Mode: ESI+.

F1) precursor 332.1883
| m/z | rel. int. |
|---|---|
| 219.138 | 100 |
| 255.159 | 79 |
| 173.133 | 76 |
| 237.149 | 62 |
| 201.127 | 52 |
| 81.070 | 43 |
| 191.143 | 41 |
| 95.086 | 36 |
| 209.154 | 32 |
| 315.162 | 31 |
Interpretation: Composition C16H30NO4S+; not identified further. RT = 229 s.
Peak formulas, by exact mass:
  m/z 315.162 C16H27O4S+ loss of NH3
  m/z 255.159 C14H23O4+ loss of C2H7NS
  m/z 237.149 C14H21O3+ loss of C2H9NOS
  m/z 219.138 C14H19O2+ loss of C2H11NO2S
  m/z 209.154 C13H21O2+ loss of C3H9NO2S
  m/z 201.127 C14H17O+ loss of C2H13NO3S
  m/z 191.143 C13H19O+ loss of C3H11NO3S
  m/z 173.133 C13H17+ loss of C3H13NO4S
  m/z 95.086 C7H11+
  m/z 81.070 C6H9+

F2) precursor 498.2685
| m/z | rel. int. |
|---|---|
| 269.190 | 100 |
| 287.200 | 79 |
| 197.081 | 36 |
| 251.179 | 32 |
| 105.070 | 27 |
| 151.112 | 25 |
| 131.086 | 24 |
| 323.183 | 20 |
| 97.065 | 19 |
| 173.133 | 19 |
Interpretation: Likely formula C25H36O9 ([M+NH4]+, ion C25H40NO9+). Likely class: Steroids and steroid derivatives. RT = 229 s.
Peak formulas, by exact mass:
  m/z 287.200 C19H27O2+
  m/z 269.190 C19H25O+
  m/z 251.179 C19H23+
  m/z 197.081 C10H13O4+
  m/z 173.133 C13H17+
  m/z 151.112 C10H15O+
  m/z 131.086 C10H11+
  m/z 105.070 C8H9+
  m/z 97.065 C6H9O+

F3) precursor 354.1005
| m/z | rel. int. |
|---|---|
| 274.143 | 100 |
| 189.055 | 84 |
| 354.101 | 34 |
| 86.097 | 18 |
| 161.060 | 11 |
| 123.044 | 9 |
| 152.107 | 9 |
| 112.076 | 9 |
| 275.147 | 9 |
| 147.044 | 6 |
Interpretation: Likely formula C16H19NO6S ([M+H]+, ion C16H20NO6S+). RT = 230 s.
Peak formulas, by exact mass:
  m/z 354.101 precursor
  m/z 274.143 C16H20NO3+ loss of SO3
  m/z 189.055 C11H9O3+ loss of C5H11NO3S
  m/z 161.060 C10H9O2+ loss of C6H11NO4S
  m/z 152.107 C9H14NO+
  m/z 147.044 C9H7O2+
  m/z 123.044 C7H7O2+
  m/z 112.076 C6H10NO+
  m/z 86.097 C5H12N+
Chance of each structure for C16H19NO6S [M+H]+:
  O=C(C=CC=Cc1ccc(O)c(OS(=O)(=O)O)c1)N1CCCCC1 (in silico), p=0.08
  O=C(C=CC=Cc1ccc(OS(=O)(=O)O)c(O)c1)N1CCCCC1 (in silico), p=0.07
  none of these, p=0.85

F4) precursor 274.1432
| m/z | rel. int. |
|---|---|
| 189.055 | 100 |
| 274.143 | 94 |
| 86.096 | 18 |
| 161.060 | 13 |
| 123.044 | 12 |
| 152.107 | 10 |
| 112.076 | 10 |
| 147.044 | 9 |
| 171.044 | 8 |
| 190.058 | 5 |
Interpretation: Composition C16H20NO3+; not identified further. Likely class: Piperidines. RT = 231 s.
Peak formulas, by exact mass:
  m/z 274.143 precursor
  m/z 189.055 C11H9O3+ loss of C5H11N
  m/z 171.044 C11H7O2+ loss of C5H13NO
  m/z 161.060 C10H9O2+ loss of C6H11NO
  m/z 152.107 C9H14NO+ loss of C7H6O2
  m/z 147.044 C9H7O2+ loss of C7H13NO
  m/z 123.044 C7H7O2+ loss of C9H13NO
  m/z 112.076 C6H10NO+ loss of C10H10O2
  m/z 86.096 C5H12N+ loss of C11H8O3

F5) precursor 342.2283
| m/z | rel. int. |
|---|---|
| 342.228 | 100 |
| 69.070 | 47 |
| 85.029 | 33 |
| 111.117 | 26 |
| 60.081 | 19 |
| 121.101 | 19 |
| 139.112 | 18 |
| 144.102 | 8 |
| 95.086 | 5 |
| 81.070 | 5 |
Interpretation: Fragments are those of a acylcarnitine. Mass fits CAR 11:2;O, C18H31NO5, as [M+H]+. RT = 231 s.
Peak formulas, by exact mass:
  m/z 342.228 precursor
  m/z 144.102 C7H14NO2+ loss of C11H18O3
  m/z 139.112 C9H15O+
  m/z 121.101 C9H13+
  m/z 111.117 C8H15+
  m/z 95.086 C7H11+
  m/z 85.029 C4H5O2+
  m/z 81.070 C6H9+
  m/z 69.070 C5H9+
  m/z 60.081 C3H10N+

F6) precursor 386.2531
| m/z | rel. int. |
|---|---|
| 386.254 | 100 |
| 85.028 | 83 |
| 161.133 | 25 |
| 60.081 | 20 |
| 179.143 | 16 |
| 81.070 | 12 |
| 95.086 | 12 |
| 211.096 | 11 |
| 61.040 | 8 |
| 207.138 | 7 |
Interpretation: [M+H]+ of CAR 13:2;O2, C20H35NO6 (rule-based lipid annotation). RT = 232 s.
Peak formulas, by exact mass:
  m/z 386.254 precursor
  m/z 211.096 C11H15O4+ loss of C9H21NO2
  m/z 207.138 C13H19O2+ loss of C7H17NO4
  m/z 179.143 C12H19O+
  m/z 161.133 C12H17+
  m/z 95.086 C7H11+
  m/z 85.028 C4H5O2+
  m/z 81.070 C6H9+
  m/z 60.081 C3H10N+

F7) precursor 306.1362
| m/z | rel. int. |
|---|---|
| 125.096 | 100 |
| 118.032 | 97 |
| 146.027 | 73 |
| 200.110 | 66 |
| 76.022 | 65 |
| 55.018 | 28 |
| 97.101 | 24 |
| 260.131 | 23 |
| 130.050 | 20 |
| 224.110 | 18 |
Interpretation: Likely formula C13H23NO5S ([M+H]+, ion C13H24NO5S+). Likely class: Carboxylic acids and derivatives. RT = 233 s.
Peak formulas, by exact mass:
  m/z 260.131 C12H22NO3S+ loss of CH2O2
  m/z 224.110 C12H18NOS+ loss of CH6O4
  m/z 200.110 C10H18NOS+ loss of C3H6O4
  m/z 146.027 C5H8NO2S+ loss of C8H16O3
  m/z 130.050 C5H8NO3+ loss of C8H16O2S
  m/z 125.096 C8H13O+ loss of C5H11NO4S
  m/z 118.032 C4H8NOS+ loss of C9H16O4
  m/z 97.101 C7H13+
  m/z 76.022 C2H6NS+
  m/z 55.018 C3H3O+

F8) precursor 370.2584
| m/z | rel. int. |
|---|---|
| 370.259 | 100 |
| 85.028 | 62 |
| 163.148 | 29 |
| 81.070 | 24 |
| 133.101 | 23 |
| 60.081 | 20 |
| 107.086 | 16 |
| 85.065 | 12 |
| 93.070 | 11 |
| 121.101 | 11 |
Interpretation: [M+H]+ of CAR 13:2;O, C20H35NO5 (rule-based lipid annotation). RT = 233 s.
Peak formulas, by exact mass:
  m/z 370.259 precursor
  m/z 163.148 C12H19+
  m/z 133.101 C10H13+
  m/z 121.101 C9H13+
  m/z 107.086 C8H11+
  m/z 93.070 C7H9+
  m/z 85.065 C5H9O+
  m/z 85.028 C4H5O2+
  m/z 81.070 C6H9+
  m/z 60.081 C3H10N+

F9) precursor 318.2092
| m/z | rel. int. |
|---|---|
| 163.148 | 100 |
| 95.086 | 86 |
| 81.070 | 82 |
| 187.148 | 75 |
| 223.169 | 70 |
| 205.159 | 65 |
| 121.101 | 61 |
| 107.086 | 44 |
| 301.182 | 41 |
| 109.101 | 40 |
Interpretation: Likely formula C16H28O3S ([M+NH4]+, ion C16H32NO3S+). RT = 233 s.
Peak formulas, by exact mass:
  m/z 301.182 C16H29O3S+ loss of NH3
  m/z 223.169 C14H23O2+ loss of C2H9NOS
  m/z 205.159 C14H21O+ loss of C2H11NO2S
  m/z 187.148 C14H19+ loss of C2H13NO3S
  m/z 163.148 C12H19+ loss of C4H13NO3S
  m/z 121.101 C9H13+ loss of C7H19NO3S
  m/z 109.101 C8H13+
  m/z 107.086 C8H11+
  m/z 95.086 C7H11+
  m/z 81.070 C6H9+

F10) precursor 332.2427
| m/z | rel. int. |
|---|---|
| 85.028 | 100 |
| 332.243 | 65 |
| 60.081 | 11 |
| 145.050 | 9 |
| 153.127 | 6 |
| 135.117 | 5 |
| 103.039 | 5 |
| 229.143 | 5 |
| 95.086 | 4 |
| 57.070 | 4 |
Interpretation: CAR 10:0;O, C17H33NO5, [M+H]+; acylcarnitine by its class-specific fragments. RT = 234 s.
Peak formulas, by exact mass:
  m/z 332.243 precursor
  m/z 229.143 C12H21O4+ loss of C5H13NO
  m/z 153.127 C10H17O+ loss of C7H17NO4
  m/z 145.050 C6H9O4+ loss of C11H25NO
  m/z 135.117 C10H15+ loss of C7H19NO5
  m/z 103.039 C4H7O3+
  m/z 95.086 C7H11+
  m/z 85.028 C4H5O2+
  m/z 60.081 C3H10N+
  m/z 57.070 C4H9+

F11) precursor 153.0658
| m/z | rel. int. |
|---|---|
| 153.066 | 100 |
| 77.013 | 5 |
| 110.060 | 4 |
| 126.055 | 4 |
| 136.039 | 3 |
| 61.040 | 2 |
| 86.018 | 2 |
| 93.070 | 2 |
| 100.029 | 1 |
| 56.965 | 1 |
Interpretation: Composition C7H9N2O2+; not identified further. RT = 235 s.
Peak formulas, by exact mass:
  m/z 153.066 precursor
  m/z 136.039 C7H6NO2+ loss of NH3
  m/z 126.055 C6H8NO2+ loss of HCN
  m/z 110.060 C6H8NO+ loss of HNCO
  m/z 77.013 C4HN2+ loss of C3H8O2

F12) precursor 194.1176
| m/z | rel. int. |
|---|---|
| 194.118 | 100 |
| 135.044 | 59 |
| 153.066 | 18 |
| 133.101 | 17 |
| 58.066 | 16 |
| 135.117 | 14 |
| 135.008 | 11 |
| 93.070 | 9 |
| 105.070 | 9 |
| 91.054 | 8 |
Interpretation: Composition C11H16NO2+; not identified further. RT = 236 s.
Peak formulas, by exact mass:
  m/z 194.118 precursor
  m/z 135.117 C10H15+ loss of CHNO2
  m/z 135.044 C8H7O2+ loss of C3H9N
  m/z 133.101 C10H13+ loss of CH3NO2
  m/z 105.070 C8H9+ loss of C3H7NO2
  m/z 93.070 C7H9+ loss of C4H7NO2
  m/z 91.054 C7H7+ loss of C4H9NO2
  m/z 58.066 C3H8N+ loss of C8H8O2

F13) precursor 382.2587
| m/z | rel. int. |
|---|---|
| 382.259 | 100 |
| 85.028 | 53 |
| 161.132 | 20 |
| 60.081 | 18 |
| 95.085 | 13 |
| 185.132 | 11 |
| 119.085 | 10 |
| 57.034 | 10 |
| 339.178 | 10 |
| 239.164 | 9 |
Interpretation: acylcarnitine; CAR 14:3;O; C21H35NO5; [M+H]+. RT = 236 s.
Peak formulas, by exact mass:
  m/z 382.259 precursor
  m/z 239.164 C14H23O3+ loss of C7H13NO2
  m/z 185.132 C14H17+ loss of C7H19NO5
  m/z 161.132 C12H17+
  m/z 119.085 C9H11+
  m/z 95.085 C7H11+
  m/z 85.028 C4H5O2+
  m/z 60.081 C3H10N+
  m/z 57.034 C3H5O+

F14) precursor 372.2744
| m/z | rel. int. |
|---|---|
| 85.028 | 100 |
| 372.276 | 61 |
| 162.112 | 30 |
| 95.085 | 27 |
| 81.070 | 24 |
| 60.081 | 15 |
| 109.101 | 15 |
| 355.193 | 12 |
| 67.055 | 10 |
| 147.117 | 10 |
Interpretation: Level 3: CAR 13:1;O | C20H37NO5 | [M+H]+. RT = 237 s.
Peak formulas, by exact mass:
  m/z 372.276 precursor
  m/z 162.112 C7H16NO3+
  m/z 147.117 C11H15+
  m/z 109.101 C8H13+
  m/z 95.085 C7H11+
  m/z 85.028 C4H5O2+
  m/z 81.070 C6H9+
  m/z 67.055 C5H7+
  m/z 60.081 C3H10N+

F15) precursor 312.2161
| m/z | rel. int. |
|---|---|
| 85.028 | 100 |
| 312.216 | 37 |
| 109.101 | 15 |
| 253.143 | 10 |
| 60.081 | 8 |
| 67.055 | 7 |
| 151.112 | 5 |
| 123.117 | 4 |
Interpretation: acylcarnitine; CAR 10:2; C17H29NO4; [M+H]+. RT = 237 s.
Peak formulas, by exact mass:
  m/z 312.216 precursor
  m/z 253.143 C14H21O4+ loss of C3H9N
  m/z 151.112 C10H15O+ loss of C7H15NO3
  m/z 123.117 C9H15+ loss of C8H15NO4
  m/z 109.101 C8H13+
  m/z 85.028 C4H5O2+
  m/z 67.055 C5H7+
  m/z 60.081 C3H10N+

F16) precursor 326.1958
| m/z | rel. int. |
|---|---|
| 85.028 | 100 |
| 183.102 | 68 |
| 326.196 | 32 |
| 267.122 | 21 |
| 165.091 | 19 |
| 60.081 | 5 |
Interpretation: CAR 10:3;O, C17H27NO5, [M+H]+; acylcarnitine by its class-specific fragments. Only the carbons, unsaturation and extra oxygens of the chain are known. RT = 237 s.
Peak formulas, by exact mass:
  m/z 326.196 precursor
  m/z 267.122 C14H19O5+ loss of C3H9N
  m/z 183.102 C10H15O3+ loss of C7H13NO2
  m/z 165.091 C10H13O2+ loss of C7H15NO3
  m/z 85.028 C4H5O2+
  m/z 60.081 C3H10N+

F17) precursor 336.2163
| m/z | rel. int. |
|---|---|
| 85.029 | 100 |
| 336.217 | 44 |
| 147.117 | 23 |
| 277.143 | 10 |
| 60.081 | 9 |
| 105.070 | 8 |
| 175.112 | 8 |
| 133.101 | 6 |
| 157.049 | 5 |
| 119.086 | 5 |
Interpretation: Composition C19H30NO4+; not identified further. Likely class: Fatty Acyls. RT = 238 s.
Peak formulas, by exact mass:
  m/z 336.217 precursor
  m/z 277.143 C16H21O4+ loss of C3H9N
  m/z 175.112 C12H15O+ loss of C7H15NO3
  m/z 157.049 C7H9O4+ loss of C12H21N
  m/z 147.117 C11H15+ loss of C8H15NO4
  m/z 133.101 C10H13+
  m/z 119.086 C9H11+
  m/z 105.070 C8H9+
  m/z 85.029 C4H5O2+
  m/z 60.081 C3H10N+

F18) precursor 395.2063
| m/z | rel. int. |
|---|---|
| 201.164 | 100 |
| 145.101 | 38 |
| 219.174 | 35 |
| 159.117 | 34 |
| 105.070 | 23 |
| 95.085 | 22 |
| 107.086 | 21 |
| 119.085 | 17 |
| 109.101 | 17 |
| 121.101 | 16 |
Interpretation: Best ion formula, uncertain: C21H31O7+. RT = 239 s.
Peak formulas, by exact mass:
  m/z 219.174 C15H23O+ loss of C6H8O6
  m/z 201.164 C15H21+ loss of C6H10O7
  m/z 159.117 C12H15+
  m/z 145.101 C11H13+
  m/z 121.101 C9H13+
  m/z 119.085 C9H11+
  m/z 109.101 C8H13+
  m/z 107.086 C8H11+
  m/z 105.070 C8H9+
  m/z 95.085 C7H11+

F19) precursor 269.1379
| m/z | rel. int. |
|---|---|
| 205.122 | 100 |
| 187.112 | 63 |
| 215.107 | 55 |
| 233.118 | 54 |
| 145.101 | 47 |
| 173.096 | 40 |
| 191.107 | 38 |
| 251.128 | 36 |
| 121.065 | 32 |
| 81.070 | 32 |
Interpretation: Likely formula C14H20O5 ([M+H]+, ion C14H21O5+). RT = 239 s.
Peak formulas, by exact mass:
  m/z 251.128 C14H19O4+ loss of H2O
  m/z 233.118 C14H17O3+ loss of 2 H2O
  m/z 215.107 C14H15O2+ loss of 3 H2O
  m/z 205.122 C13H17O2+ loss of CH2O2 + H2O
  m/z 191.107 C12H15O2+ loss of C2H6O3
  m/z 187.112 C13H15O+ loss of CH6O4
  m/z 173.096 C12H13O+ loss of C2H8O4
  m/z 145.101 C11H13+ loss of C3H8O5
  m/z 121.065 C8H9O+ loss of C6H12O4
  m/z 81.070 C6H9+ loss of C8H12O5

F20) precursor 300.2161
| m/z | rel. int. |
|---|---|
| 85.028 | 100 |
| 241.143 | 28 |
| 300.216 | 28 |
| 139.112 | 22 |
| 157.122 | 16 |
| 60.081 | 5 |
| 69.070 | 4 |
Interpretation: CAR 9:1, C16H29NO4, [M+H]+; acylcarnitine by its class-specific fragments. RT = 239 s.
Peak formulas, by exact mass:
  m/z 300.216 precursor
  m/z 241.143 C13H21O4+ loss of C3H9N
  m/z 157.122 C9H17O2+ loss of C7H13NO2
  m/z 139.112 C9H15O+ loss of C7H15NO3
  m/z 85.028 C4H5O2+
  m/z 69.070 C5H9+
  m/z 60.081 C3H10N+

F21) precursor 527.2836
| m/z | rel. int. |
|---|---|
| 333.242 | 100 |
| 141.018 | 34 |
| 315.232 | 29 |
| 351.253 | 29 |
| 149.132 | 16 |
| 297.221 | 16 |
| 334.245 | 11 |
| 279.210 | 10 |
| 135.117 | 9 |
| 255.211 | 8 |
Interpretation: Likely formula C27H42O10 ([M+H]+, ion C27H43O10+). Likely class: Steroids and steroid derivatives. RT = 240 s.
Peak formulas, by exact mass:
  m/z 351.253 C21H35O4+ loss of C6H8O6
  m/z 333.242 C21H33O3+ loss of C6H10O7
  m/z 315.232 C21H31O2+
  m/z 297.221 C21H29O+
  m/z 279.210 C21H27+
  m/z 255.211 C19H27+
  m/z 149.132 C11H17+
  m/z 141.018 C6H5O4+
  m/z 135.117 C10H15+
Chance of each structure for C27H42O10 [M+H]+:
  CC12CC(=O)C3C(CCC4CC(OC5OC(C(=O)O)C(O)C(O)C5O)CCC43C)C1CCC2C(O)CO, p=0.08
  CC12CCC(O)CC1CCC1C2CCC2(C)C1CCC2(O)C(=O)COC1OC(C(=O)O)C(O)C(O)C1O, p=0.04
  none of these, p=0.88

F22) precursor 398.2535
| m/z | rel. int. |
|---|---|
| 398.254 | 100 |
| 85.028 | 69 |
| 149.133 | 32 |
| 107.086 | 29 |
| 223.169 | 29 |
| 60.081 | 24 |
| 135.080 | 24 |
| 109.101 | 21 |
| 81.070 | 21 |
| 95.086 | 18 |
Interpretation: Level 3: CAR 14:3;O2 | C21H35NO6 | [M+H]+. RT = 240 s.
Peak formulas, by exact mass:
  m/z 398.254 precursor
  m/z 223.169 C14H23O2+ loss of C7H13NO4
  m/z 149.133 C11H17+
  m/z 135.080 C9H11O+
  m/z 109.101 C8H13+
  m/z 107.086 C8H11+
  m/z 95.086 C7H11+
  m/z 85.028 C4H5O2+
  m/z 81.070 C6H9+
  m/z 60.081 C3H10N+

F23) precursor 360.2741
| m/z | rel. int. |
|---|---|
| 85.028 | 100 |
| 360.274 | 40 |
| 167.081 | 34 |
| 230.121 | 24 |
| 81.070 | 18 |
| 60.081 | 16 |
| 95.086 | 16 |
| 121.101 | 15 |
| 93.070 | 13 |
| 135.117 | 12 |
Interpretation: Fragments are those of a acylcarnitine. Mass fits CAR 12:0;O, C19H37NO5, as [M+H]+. RT = 240 s.
Peak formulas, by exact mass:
  m/z 360.274 precursor
  m/z 135.117 C10H15+
  m/z 121.101 C9H13+
  m/z 95.086 C7H11+
  m/z 93.070 C7H9+
  m/z 85.028 C4H5O2+
  m/z 81.070 C6H9+
  m/z 60.081 C3H10N+

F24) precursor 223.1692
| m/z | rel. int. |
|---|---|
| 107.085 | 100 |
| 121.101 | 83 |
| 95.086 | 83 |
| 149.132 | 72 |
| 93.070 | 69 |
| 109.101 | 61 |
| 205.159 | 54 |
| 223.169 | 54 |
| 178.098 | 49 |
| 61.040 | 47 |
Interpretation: Composition C14H23O2+; not identified further. Co-elutes with F22, which gives this ion as a fragment: possibly formed in the source. RT = 241 s.
Peak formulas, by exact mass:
  m/z 223.169 precursor
  m/z 205.159 C14H21O+ loss of H2O
  m/z 149.132 C11H17+ loss of C3H6O2
  m/z 121.101 C9H13+ loss of C5H10O2
  m/z 109.101 C8H13+ loss of C6H10O2
  m/z 107.085 C8H11+ loss of C6H12O2
  m/z 95.086 C7H11+ loss of C7H12O2
  m/z 93.070 C7H9+ loss of C7H14O2

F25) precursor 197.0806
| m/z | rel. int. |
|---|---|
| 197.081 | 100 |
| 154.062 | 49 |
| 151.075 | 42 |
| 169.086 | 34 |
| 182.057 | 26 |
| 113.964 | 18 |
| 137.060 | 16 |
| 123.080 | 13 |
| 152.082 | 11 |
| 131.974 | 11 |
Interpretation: Ion C10H13O4+; neutral C10H12O4, RDBE 5; structure open. RT = 241 s.
Peak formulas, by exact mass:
  m/z 197.081 precursor
  m/z 182.057 C9H10O4+•
  m/z 169.086 C9H13O3+ loss of CO
  m/z 154.062 C8H10O3+•
  m/z 151.075 C9H11O2+ loss of CH2O2
  m/z 137.060 C8H9O2+ loss of C2H4O2
  m/z 123.080 C8H11O+ loss of C2H2O3

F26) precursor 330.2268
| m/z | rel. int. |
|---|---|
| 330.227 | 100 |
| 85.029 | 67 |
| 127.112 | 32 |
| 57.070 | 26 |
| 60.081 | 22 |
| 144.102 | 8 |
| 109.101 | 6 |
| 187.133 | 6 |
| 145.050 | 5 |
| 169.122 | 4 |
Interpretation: Lipid: CAR 10:1;O (C17H31NO5, [M+H]+). The places of the oxygens and of any double bond are not determined. RT = 243 s.
Peak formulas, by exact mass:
  m/z 330.227 precursor
  m/z 187.133 C10H19O3+ loss of C7H13NO2
  m/z 169.122 C10H17O2+ loss of C7H15NO3
  m/z 145.050 C6H9O4+ loss of C11H23NO
  m/z 144.102 C7H14NO2+ loss of C10H18O3
  m/z 127.112 C8H15O+
  m/z 109.101 C8H13+
  m/z 85.029 C4H5O2+
  m/z 60.081 C3H10N+
  m/z 57.070 C4H9+

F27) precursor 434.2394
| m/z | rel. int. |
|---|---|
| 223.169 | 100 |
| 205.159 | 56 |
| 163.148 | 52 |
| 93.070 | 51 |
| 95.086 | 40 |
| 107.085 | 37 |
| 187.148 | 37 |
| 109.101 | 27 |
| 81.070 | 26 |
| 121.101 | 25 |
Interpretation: Likely formula C20H32O9 ([M+NH4]+, ion C20H36NO9+). RT = 245 s.
Peak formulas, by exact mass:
  m/z 223.169 C14H23O2+
  m/z 205.159 C14H21O+
  m/z 187.148 C14H19+
  m/z 163.148 C12H19+
  m/z 121.101 C9H13+
  m/z 109.101 C8H13+
  m/z 107.085 C8H11+
  m/z 95.086 C7H11+
  m/z 93.070 C7H9+
  m/z 81.070 C6H9+

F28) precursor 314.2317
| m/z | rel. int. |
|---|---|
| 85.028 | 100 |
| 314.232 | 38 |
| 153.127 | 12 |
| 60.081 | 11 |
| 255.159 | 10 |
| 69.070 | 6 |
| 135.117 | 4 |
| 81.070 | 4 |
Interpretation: [M+H]+ of CAR 10:1, C17H31NO4 (rule-based lipid annotation). RT = 245 s.
Peak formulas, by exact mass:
  m/z 314.232 precursor
  m/z 255.159 C14H23O4+ loss of C3H9N
  m/z 153.127 C10H17O+ loss of C7H15NO3
  m/z 135.117 C10H15+ loss of C7H17NO4
  m/z 85.028 C4H5O2+
  m/z 81.070 C6H9+
  m/z 69.070 C5H9+
  m/z 60.081 C3H10N+

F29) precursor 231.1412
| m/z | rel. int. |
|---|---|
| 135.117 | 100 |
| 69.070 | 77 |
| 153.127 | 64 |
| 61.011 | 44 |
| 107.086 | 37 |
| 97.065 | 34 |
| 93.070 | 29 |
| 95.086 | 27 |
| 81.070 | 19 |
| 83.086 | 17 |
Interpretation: Composition C12H23O2S+; not identified further. RT = 246 s.
Peak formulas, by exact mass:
  m/z 153.127 C10H17O+ loss of C2H6OS
  m/z 135.117 C10H15+ loss of C2H8O2S
  m/z 107.086 C8H11+ loss of C4H12O2S
  m/z 97.065 C6H9O+ loss of C6H14OS
  m/z 95.086 C7H11+ loss of C5H12O2S
  m/z 93.070 C7H9+ loss of C5H14O2S
  m/z 83.086 C6H11+ loss of C6H12O2S
  m/z 81.070 C6H9+ loss of C6H14O2S
  m/z 69.070 C5H9+ loss of C7H14O2S
  m/z 61.011 C2H5S+ loss of C10H18O2

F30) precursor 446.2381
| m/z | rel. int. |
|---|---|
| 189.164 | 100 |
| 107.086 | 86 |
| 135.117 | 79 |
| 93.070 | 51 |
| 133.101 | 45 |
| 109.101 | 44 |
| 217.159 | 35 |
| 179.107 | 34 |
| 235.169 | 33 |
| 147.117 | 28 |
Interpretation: Likely formula C21H32O9 ([M+NH4]+, ion C21H36NO9+). Likely class: Prenol lipids. RT = 246 s.
Peak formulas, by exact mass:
  m/z 235.169 C15H23O2+
  m/z 217.159 C15H21O+
  m/z 189.164 C14H21+
  m/z 179.107 C11H15O2+
  m/z 147.117 C11H15+
  m/z 135.117 C10H15+
  m/z 133.101 C10H13+
  m/z 109.101 C8H13+
  m/z 107.086 C8H11+
  m/z 93.070 C7H9+

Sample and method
Species: Homo sapiens
Acquired on: Q Exactive
Preparation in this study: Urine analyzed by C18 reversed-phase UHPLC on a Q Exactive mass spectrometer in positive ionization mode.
Method: C18 RP-UHPLC positive mode, Q Exactive
Clinical group: type 1 diabetes
Material: urine
Study: SEED Grants - - Urine
Keywords: GNPS, Urine, SEED Grants, Metabolomics
Accession: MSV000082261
